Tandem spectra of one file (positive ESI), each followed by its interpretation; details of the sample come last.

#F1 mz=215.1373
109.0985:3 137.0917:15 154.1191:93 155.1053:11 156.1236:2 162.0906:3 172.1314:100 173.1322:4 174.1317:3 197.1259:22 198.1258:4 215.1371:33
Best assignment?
Ion C10H19N2O3+, likely [M+H]+ of C10H18N2O3; structure open. (p = 0.99). Observed at 2.5 min.
Structure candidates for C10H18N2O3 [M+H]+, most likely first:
- Dethiobiotin, CC1NC(=O)NC1CCCCCC(=O)O, p=0.39
- 2-[1-[(carbamoylamino)methyl]cyclohexyl]acetic acid, NC(=O)NCC1(CC(=O)O)CCCCC1, p=0.16
- none of these, p=0.45
Peak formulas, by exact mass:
- 137.0917 C4H13N2O3+ (loss of C6H6)
- 155.1053 C9H15O2+ (loss of CH4N2O)
- 172.1314 C9H18NO2+ (loss of HNCO)
- 197.1259 C10H17N2O2+ (loss of H2O)
- 215.1371 C10H19N2O3+ (precursor)

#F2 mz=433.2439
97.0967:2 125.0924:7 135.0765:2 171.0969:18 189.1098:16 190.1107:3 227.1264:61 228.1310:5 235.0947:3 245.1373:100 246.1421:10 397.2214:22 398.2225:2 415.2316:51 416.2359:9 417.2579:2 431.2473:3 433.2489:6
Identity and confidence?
Ion formula probably C21H37O9+. Observed at 3.4 min.
Peak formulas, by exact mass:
- 189.1098 C9H17O4+
- 227.1264 C12H19O4+
- 245.1373 C12H21O5+
- 397.2214 C21H33O7+ (loss of 2 H2O)
- 415.2316 C21H35O8+ (loss of H2O)

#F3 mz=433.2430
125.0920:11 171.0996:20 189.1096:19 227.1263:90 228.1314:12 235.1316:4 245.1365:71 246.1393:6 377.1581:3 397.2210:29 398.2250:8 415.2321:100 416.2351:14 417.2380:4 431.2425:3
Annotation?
Ion formula probably C21H37O9+. Observed at 3.5 min.
Peak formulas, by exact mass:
- 171.0996 C9H15O3+
- 189.1096 C9H17O4+
- 227.1263 C12H19O4+
- 245.1365 C12H21O5+
- 397.2210 C21H33O7+ (loss of 2 H2O)
- 415.2321 C21H35O8+ (loss of H2O)

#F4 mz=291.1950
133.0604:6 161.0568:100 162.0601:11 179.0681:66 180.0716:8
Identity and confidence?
Putatively Octinoxate (C18H26O3, [M+H]+): CCCCC(CC)COC(=O)C=Cc1ccc(OC)cc1. Compound class: Phenylpropanoids and polyketides > Cinnamic acids and derivatives. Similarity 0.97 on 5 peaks. Observed at 5.2 min.
Peak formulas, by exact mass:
- 179.0681 C10H11O3+

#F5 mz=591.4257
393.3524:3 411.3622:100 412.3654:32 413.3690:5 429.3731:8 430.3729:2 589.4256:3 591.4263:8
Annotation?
Ion C35H59O7+, likely [M+H]+ of C35H58O7; structure open. (p = 0.95). Observed at 5.2 min.
Structure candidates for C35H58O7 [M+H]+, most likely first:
- CCC(CCC(C)C1CCC2C3C(=O)C=C4CC(OC5OC(CO)C(O)C(O)C5O)CCC4(C)C3CCC12C)C(C)C, p=0.47
- none of these, p=0.53
Peak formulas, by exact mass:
- 411.3622 C29H47O+
- 429.3731 C29H49O2+
- 591.4263 C35H59O7+ (precursor)

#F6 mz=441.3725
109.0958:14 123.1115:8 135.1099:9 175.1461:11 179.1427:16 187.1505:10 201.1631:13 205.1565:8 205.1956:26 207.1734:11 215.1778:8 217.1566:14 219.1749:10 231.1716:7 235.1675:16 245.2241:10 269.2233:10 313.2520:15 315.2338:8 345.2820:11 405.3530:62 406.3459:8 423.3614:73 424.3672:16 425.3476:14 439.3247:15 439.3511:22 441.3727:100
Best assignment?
Composition C30H49O2+; not identified further. (p = 1.00). Observed at 5.5 min.
Peak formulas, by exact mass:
- 175.1461 C13H19+
- 179.1427 C12H19O+
- 201.1631 C15H21+
- 205.1565 C14H21O+
- 205.1956 C15H25+
- 207.1734 C14H23O+
- 215.1778 C16H23+
- 217.1566 C15H21O+
- 219.1749 C15H23O+
- 231.1716 C16H23O+
- 235.1675 C15H23O2+
- 245.2241 C18H29+
- 269.2233 C20H29+
- 313.2520 C22H33O+
- 315.2338 C21H31O2+
- 405.3530 C30H45+ (loss of 2 H2O)
- 423.3614 C30H47O+ (loss of H2O)
- 441.3727 C30H49O2+ (precursor)

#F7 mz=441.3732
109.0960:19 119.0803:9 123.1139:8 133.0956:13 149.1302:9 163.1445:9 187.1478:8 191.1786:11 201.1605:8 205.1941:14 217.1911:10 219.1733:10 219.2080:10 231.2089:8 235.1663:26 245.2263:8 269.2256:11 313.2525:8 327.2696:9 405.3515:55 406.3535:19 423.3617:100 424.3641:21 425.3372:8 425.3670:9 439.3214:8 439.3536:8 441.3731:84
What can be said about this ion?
Composition C30H49O2+; not identified further. (p = 1.00). Observed at 5.5 min.
Peak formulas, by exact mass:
- 149.1302 C11H17+
- 187.1478 C14H19+
- 191.1786 C14H23+
- 205.1941 C15H25+
- 219.1733 C15H23O+
- 219.2080 C16H27+
- 231.2089 C17H27+
- 235.1663 C15H23O2+
- 245.2263 C18H29+
- 269.2256 C20H29+
- 313.2525 C22H33O+
- 327.2696 C23H35O+
- 405.3515 C30H45+ (loss of 2 H2O)
- 423.3617 C30H47O+ (loss of H2O)
- 425.3372 C29H45O2+ (loss of CH4)
- 441.3731 C30H49O2+ (precursor)

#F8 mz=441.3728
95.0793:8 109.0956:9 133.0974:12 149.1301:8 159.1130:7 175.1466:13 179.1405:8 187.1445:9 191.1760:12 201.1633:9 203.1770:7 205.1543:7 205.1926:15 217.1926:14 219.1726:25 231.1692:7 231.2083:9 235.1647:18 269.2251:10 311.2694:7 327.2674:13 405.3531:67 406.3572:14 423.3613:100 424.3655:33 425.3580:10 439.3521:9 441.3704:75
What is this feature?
Ion C30H49O2+, likely [M+H]+ of C30H48O2; structure open. (p = 0.97). Observed at 5.5 min.
Peak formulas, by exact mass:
- 149.1301 C11H17+
- 175.1466 C13H19+
- 179.1405 C12H19O+
- 201.1633 C15H21+
- 203.1770 C15H23+
- 205.1926 C15H25+
- 217.1926 C16H25+
- 219.1726 C15H23O+
- 231.2083 C17H27+
- 269.2251 C20H29+
- 311.2694 C23H35+
- 327.2674 C23H35O+
- 405.3531 C30H45+ (loss of 2 H2O)
- 423.3613 C30H47O+ (loss of H2O)
- 441.3704 C30H49O2+ (precursor)

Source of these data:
Organism: Homo sapiens
Acquired on: maXis
Run details: clinical group: healthy; material: skin
Project: DrugMetabolism
